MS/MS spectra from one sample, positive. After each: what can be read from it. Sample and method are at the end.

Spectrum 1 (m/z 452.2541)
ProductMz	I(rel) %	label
147.0439	8	C9H7O2+
161.0596	29	C10H9O2+
204.1017	59	C12H14NO2+
232.1329	7	C14H18NO2+
275.1751	2	C16H23N2O2+
292.2017	2	C16H26N3O2+
306.2173	19	C17H28N3O2+
434.2432	2
435.2274	3
452.2539	100	C26H34N3O4+ (precursor)
ID: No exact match. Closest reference: Coumaroyl,Caffeoyl-spermidine, O=C(C=Cc1ccc(O)c(O)c1)NCCCCNCCCNC(=O)C=Cc1ccc(O)cc1 ([M+H]+ 454.2336), shifted by -1.9793 (+CH2 -O). So [M+H]+ of C26H33N3O4. The scaffold is a hypothesis. Retention 301 s.

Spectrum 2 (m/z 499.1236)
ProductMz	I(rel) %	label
163.0388	100	C9H7O3+
319.0811	21	C16H15O7+
337.1178	61
ID: The ion is C25H23O11+. Retention 284 s.
Candidates, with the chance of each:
  Isochlorogenic acid A, O=C(C=Cc1ccc(O)c(O)c1)OC1CC(O)(C(=O)O)CC(OC(=O)C=Cc2ccc(O)c(O)c2)C1O as [M+H-H2O]+ (26%)
  3,4-Dicaffeoyl-1,5-quinolactone, O=C(C=Cc1ccc(O)c(O)c1)OC1CC2(O)CC(OC2=O)C1OC(=O)C=Cc1ccc(O)c(O)c1 as [M+H]+ (9%)
  Cynarin, O=C(C=Cc1ccc(O)c(O)c1)OC1CC(OC(=O)C=Cc2ccc(O)c(O)c2)(C(=O)O)CC(O)C1O as [M+H-H2O]+ (8%)
  3,4-di-O-caffeoylquinic acid, O=C(C=Cc1ccc(O)c(O)c1)OC1CC(O)(C(=O)O)CC(O)C1OC(=O)C=Cc1ccc(O)c(O)c1 as [M+H-H2O]+ (6%)
  1,4-Dicaffeoylquinic acid, O=C(C=Cc1ccc(O)c(O)c1)OC1C(O)CC(OC(=O)C=Cc2ccc(O)c(O)c2)(C(=O)O)CC1O as [M+H-H2O]+ (5%)
  other (46%)

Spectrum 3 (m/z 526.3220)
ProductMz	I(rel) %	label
67.0550	6	C5H7+
81.0705	5	C6H9+
91.0547	5	C7H7+
113.0965	7	C7H13O+
131.0858	7	C10H11+
133.1012	30	C10H13+
147.1167	13	C11H15+
149.0964	5	C10H13O+
149.1321	6	C11H17+
151.0754	5	C9H11O2+
153.0907	5	C9H13O2+
157.1013	7	C12H13+
165.1276	6	C11H17O+
171.1013	7	C9H15O3+
175.1113	25	C12H15O+
193.1223	48	C12H17O2+
211.1326	100	C12H19O3+
229.1427	16	C12H21O4+
251.2004	10	C16H27O2+
257.1899	6	C18H25O+
275.2013	16	C18H27O2+
289.0518	7
293.2114	29
311.2205	18
325.1177	12
482.2442	4
494.1893	5
508.2253	4
ID: Likely formula C24H44O11 ([M+NH4]+, ion C24H48NO11+). Retention 294 s.

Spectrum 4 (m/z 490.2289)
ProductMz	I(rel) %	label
82.9176	3
85.0287	6	C4H5O2+
123.1169	10	C9H15+
127.0392	6	C6H7O3+
145.0492	5	C6H9O4+
145.1013	8	C11H13+
147.1169	15	C11H15+
189.1273	100	C13H17O+
207.1374	23	C13H19O2+
225.1482	6	C13H21O3+
268.1322	3
334.2313	7
334.2708	8
422.0939	3
438.5129	3
449.1837	15
ID: Likely formula C22H32O11 ([M+NH4]+, ion C22H36NO11+). Retention 260 s.

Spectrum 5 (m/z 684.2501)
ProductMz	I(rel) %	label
85.0289	10	C4H5O2+
91.0579	3
97.0289	5	C5H5O2+
105.0186	7	C3H5O4+
109.0287	6	C6H5O2+
127.0391	17	C6H7O3+
145.0495	6	C6H9O4+
159.0286	5	C6H7O5+
163.0395	3
167.0702	24	C9H11O3+
173.0599	18	C11H9O2+
190.0625	4
203.0689	3
205.0858	100	C12H13O3+
217.0860	24	C13H13O3+
219.1017	4	C13H15O3+
231.0505	3
235.0962	25	C13H15O4+
247.0961	9	C14H15O4+
265.1067	26	C14H17O5+
330.1104	12	C18H18O6+•
331.1170	4	C18H19O6+
351.1216	6	C21H19O5+
355.0703	6
359.0295	8
383.1489	18	C22H23O6+
401.1599	15	C22H25O7+
429.0877	5	C14H21O15+
ID: Likely formula C31H38O16 ([M+NH4]+, ion C31H42NO16+). Likely class: Lignan glycosides. Retention 293 s.
Candidates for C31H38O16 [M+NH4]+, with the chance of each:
  COc1cc(C2OCC3C(c4cc(OC)c(OC5OC(COC(=O)CC(=O)O)C(O)C(O)C5O)c(OC)c4)OCC23)cc(OC)c1O (in silico) (22%)
  other (78%)

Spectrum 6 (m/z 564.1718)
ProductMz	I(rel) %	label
97.0288	100	C5H5O2+
106.0293	3
124.0397	4
147.0441	14	C9H7O2+
220.0604	47	C11H10NO4+
238.0708	5	C11H12NO5+
254.0654	4
334.3594	4
400.1237	11	C17H22NO10+
ID: The ion is C26H30NO13+. Retention 230 s.
Candidates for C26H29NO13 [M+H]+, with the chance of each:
  O=C(O)C=Cc1ccc(OC2OC(CO)C(O)C(O)C2OC2OCC(O)(COC(=O)c3cccnc3)C2O)cc1 (in silico) (11%)
  other (89%)

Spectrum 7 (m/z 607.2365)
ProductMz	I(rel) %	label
55.0168	3
82.9104	4
148.1056	3
184.2032	4
189.0519	4	C9H10NaO3+
242.1933	4
316.1602	4
334.2472	8
334.2846	10
334.3340	4
422.1900	5	C20H31NaO8+•
436.3325	4
445.1831	26	C22H30NaO8+
607.2360	100	C28H40NaO13+ (precursor)
ID: Likely formula C28H40O13 ([M+Na]+, ion C28H40NaO13+). This ion alone may not settle the call. Retention 250 s.

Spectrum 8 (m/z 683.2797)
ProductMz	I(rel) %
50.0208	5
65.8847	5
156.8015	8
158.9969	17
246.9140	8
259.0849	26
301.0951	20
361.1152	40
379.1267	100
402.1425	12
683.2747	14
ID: Not annotated. Retention 279 s.

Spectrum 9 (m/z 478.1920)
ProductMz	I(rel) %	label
85.0289	18	C4H5O2+
91.0546	7	C7H7+
97.0289	6	C5H5O2+
99.0444	3
105.0184	6	C3H5O4+
109.0286	9	C6H5O2+
127.0391	34	C6H7O3+
145.0496	16	C6H9O4+
159.0287	8	C6H7O5+
163.0749	13	C10H11O2+
167.0704	16	C9H11O3+
195.1014	15	C11H15O3+
213.1119	100	C11H17O4+
231.0490	4
263.0915	6
281.1021	7	C14H17O6+
303.1211	6
321.1327	6	C17H21O6+
ID: Likely formula C20H28O12 ([M+NH4]+, ion C20H32NO12+). Retention 236 s.
Candidates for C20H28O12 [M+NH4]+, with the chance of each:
  COc1cc(CCCO)cc(OC)c1OC1OC(COC(=O)CC(=O)O)C(O)C(O)C1O (in silico) (13%)
  other (87%)

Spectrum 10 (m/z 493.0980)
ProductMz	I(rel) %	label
153.0182	15	C7H5O4+
299.0547	12	C16H11O6+
317.0653	100	C16H13O7+
493.0952	7	C22H21O13+ (precursor)
ID: The ion is C22H21O13+. Retention 278 s.

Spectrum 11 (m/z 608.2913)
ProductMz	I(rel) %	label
52.9793	5
72.0415	6
82.9653	8
119.0852	6	C9H11+
147.1175	7	C11H15+
150.8872	6
155.0849	8	C12H11+
157.1012	70	C12H13+
162.9395	7
175.1120	22	C12H15O+
185.1320	28	C14H17+
203.1427	43	C14H19O+
231.1379	100	C15H19O2+
249.1498	12	C15H21O3+
269.1917	6
271.2926	8
334.3735	20
363.9316	6
422.3244	12
422.3779	8
550.1902	9
579.1092	6
ID: Likely formula C27H42O14 ([M+NH4]+, ion C27H46NO14+). Retention 211 s.

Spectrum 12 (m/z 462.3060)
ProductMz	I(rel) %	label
69.0706	7	C5H9+
71.0498	5	C4H7O+
81.0704	3
85.0653	12	C5H9O+
93.0703	18	C7H9+
107.0858	24	C8H11+
121.1013	15	C9H13+
123.1168	13	C9H15+
135.1169	7	C10H15+
145.0495	3
145.1012	4
149.1324	100	C11H17+
151.1118	6	C10H15O+
163.0603	3
201.1633	7	C15H21+
219.1742	4
247.1171	4
ID: Likely formula C23H40O8 ([M+NH4]+, ion C23H44NO8+). Retention 300 s.

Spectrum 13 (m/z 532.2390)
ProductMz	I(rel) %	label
85.0288	44	C4H5O2+
97.0288	19	C5H5O2+
105.0185	31	C3H5O4+
109.0286	38	C6H5O2+
113.0600	15	C6H9O2+
119.0855	20	C9H11+
127.0389	67	C6H7O3+
135.0807	8	C9H11O+
140.0689	8
145.0493	26	C6H9O4+
147.1166	17	C11H15+
157.1013	23	C12H13+
159.0293	9	C6H7O5+
175.1478	11	C13H19+
185.1324	29	C14H17+
187.1481	7	C14H19+
203.1427	49	C14H19O+
213.0393	14	C9H9O6+
213.1274	7	C15H17O+
221.1531	39	C14H21O2+
231.0497	45	C9H11O7+
231.1377	71	C15H19O2+
233.1540	7	C15H21O2+
249.1483	76	C15H21O3+
267.1586	100	C15H23O4+
334.2671	7
334.3024	11
515.2119	10	C24H35O12+
ID: Likely formula C24H34O12 ([M+NH4]+, ion C24H38NO12+). Retention 242 s.

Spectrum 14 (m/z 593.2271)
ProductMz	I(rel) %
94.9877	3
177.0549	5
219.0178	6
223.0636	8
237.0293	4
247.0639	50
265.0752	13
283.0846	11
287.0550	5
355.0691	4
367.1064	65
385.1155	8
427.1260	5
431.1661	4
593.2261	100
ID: Not annotated. Retention 262 s.

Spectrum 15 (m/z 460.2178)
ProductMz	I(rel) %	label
69.0343	10	C4H5O+
81.0342	15	C5H5O+
83.0036	6
85.0290	61	C4H5O2+
87.0081	12	C3H3O3+
97.0289	21	C5H5O2+
105.0185	100	C3H5O4+
109.0287	23	C6H5O2+
127.0390	89	C6H7O3+
131.0856	23	C10H11+
145.0497	30	C6H9O4+
149.0959	21	C10H13O+
163.0387	20	C9H7O3+
189.0398	14	C7H9O6+
213.0387	11	C9H9O6+
231.0501	58	C9H11O7+
231.1634	7
249.0599	11	C9H13O8+
257.1179	23
281.7218	8
324.1217	7
334.1317	11
345.8476	7
361.1292	8	C19H21O7+
379.1390	15	C19H23O8+
ID: Likely formula C21H30O10 ([M+NH4]+, ion C21H34NO10+). Retention 280 s.

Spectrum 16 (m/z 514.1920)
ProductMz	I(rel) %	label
71.0498	14	C4H7O+
85.0289	38	C4H5O2+
87.0082	5	C3H3O3+
97.0287	15	C5H5O2+
99.0444	6	C5H7O2+
101.0601	92	C5H9O2+
103.0393	5	C4H7O3+
103.0547	12	C8H7+
105.0185	37	C3H5O4+
109.0288	9	C6H5O2+
127.0390	45	C6H7O3+
131.0491	100	C9H7O+
142.0778	7
143.0489	24	C10H7O+
145.0495	34	C6H9O4+
145.0647	6	C10H9O+
159.0288	11	C6H7O5+
169.0653	6	C12H9O+
173.0596	9	C11H9O2+
183.0803	5	C13H11O+
185.0599	17	C12H9O2+
185.0963	7	C13H13O+
189.0393	12	C7H9O6+
213.0393	5	C9H9O6+
213.0908	79	C14H13O2+
231.0490	20	C9H11O7+
231.1016	9	C14H15O3+
239.0702	6	C15H11O3+
ID: Likely formula C23H28O12 ([M+NH4]+, ion C23H32NO12+). Retention 300 s.

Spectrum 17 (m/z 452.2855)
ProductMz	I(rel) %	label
71.0498	4	C4H7O+
95.0859	5	C7H11+
107.0859	4	C8H11+
109.1014	6	C8H13+
111.0808	4	C7H11O+
119.0857	4	C9H11+
125.0962	8
127.1118	11
137.0962	4
145.1011	8	C11H13+
151.1117	16
159.1168	4	C12H15+
161.1323	3	C12H17+
191.1794	15	C14H23+
201.1636	19	C15H21+
219.1742	80	C15H23O+
237.1847	100	C15H25O2+
255.1951	5	C15H27O3+
ID: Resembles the [M+NH4]+ spectrum of Atractyloside A (CC(C)(OC1OC(CO)C(O)C(O)C1O)C1CCC(O)(CO)C2CC(=O)C(C)(O)C2C1, m/z 466.2647); the precursor differs by +H2 -O. That gives C21H38O9 ([M+NH4]+). The scaffold is a hypothesis. Retention 251 s.

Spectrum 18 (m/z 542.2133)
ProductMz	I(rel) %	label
137.0596	3
138.0912	15	C8H12NO+
166.0861	100	C9H12NO2+
206.0799	5
283.1083	4	C16H15N2O3+
295.1074	3
299.1031	4
301.1185	8	C16H17N2O4+
313.1184	4
327.0976	21	C17H15N2O5+
339.0972	20	C18H15N2O5+
341.1122	3
353.1127	3
359.1230	45	C18H19N2O6+
371.1232	25	C19H19N2O6+
418.1777	4
446.1701	14	C25H24N3O5+
448.1830	4
464.1811	46	C25H26N3O6+
466.1963	10	C25H28N3O6+
474.1665	8	C26H24N3O6+
492.1761	88	C26H26N3O7+
506.1906	12	C27H28N3O7+
524.2025	33	C27H30N3O8+
ID: Likely formula C27H31N3O9 ([M+H]+, ion C27H32N3O9+). Retention 284 s.

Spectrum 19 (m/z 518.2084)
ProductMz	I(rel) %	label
71.0498	7	C4H7O+
83.0498	4	C5H7O+
85.0289	34	C4H5O2+
111.0443	7	C6H7O2+
116.0433	3
129.0547	35	C6H9O3+
147.0651	26	C6H11O4+
157.0490	10	C7H9O4+
193.0706	100	C7H13O6+
206.0459	12	C10H8NO4+
208.0411	5
285.0964	11
325.2821	3
339.1273	6	C13H23O10+
422.4365	3
ID: Likely formula C19H32O15 ([M+NH4]+, ion C19H36NO15+). Likely class: Organooxygen compounds. Retention 113 s.

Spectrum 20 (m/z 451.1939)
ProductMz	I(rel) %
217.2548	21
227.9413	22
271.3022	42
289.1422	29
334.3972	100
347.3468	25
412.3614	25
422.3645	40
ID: Unassigned. Retention 212 s.

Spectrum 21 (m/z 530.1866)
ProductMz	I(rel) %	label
69.0342	6	C4H5O+
81.0340	6	C5H5O+
83.0497	18	C5H7O+
85.0289	52	C4H5O2+
87.0081	10	C3H3O3+
91.0548	4	C7H7+
97.0288	26	C5H5O2+
99.0445	7	C5H7O2+
105.0186	78	C3H5O4+
109.0287	24	C6H5O2+
111.0443	100	C6H7O2+
127.0390	92	C6H7O3+
137.0595	6	C8H9O2+
145.0495	48	C6H9O4+
147.0283	4	C5H7O5+
159.0289	13	C6H7O5+
163.0393	4
173.0443	15	C7H9O5+
173.0585	3
189.0394	6	C7H9O6+
191.0705	3
213.0392	11	C9H9O6+
219.0650	5	C12H11O4+
231.0495	33	C9H11O7+
249.0596	12	C9H13O8+
259.0447	4
277.0540	4
341.0882	3
ID: Likely formula C23H28O13 ([M+NH4]+, ion C23H32NO13+). Retention 291 s.

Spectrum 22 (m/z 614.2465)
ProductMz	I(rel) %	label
97.0288	36	C5H5O2+
149.0600	4
177.0553	9	C10H9O3+
181.0860	5	C10H13O3+
191.0697	18	C11H11O3+
207.0651	9	C11H11O4+
209.0807	100	C11H13O4+
210.0882	4
217.0496	5	C12H9O4+
235.0599	3
ID: Likely formula C28H36O14 ([M+NH4]+, ion C28H40NO14+). Retention 275 s.

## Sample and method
Species: Tanacetum parthenium
Mass spectrometer: Orbitrap Fusion
Study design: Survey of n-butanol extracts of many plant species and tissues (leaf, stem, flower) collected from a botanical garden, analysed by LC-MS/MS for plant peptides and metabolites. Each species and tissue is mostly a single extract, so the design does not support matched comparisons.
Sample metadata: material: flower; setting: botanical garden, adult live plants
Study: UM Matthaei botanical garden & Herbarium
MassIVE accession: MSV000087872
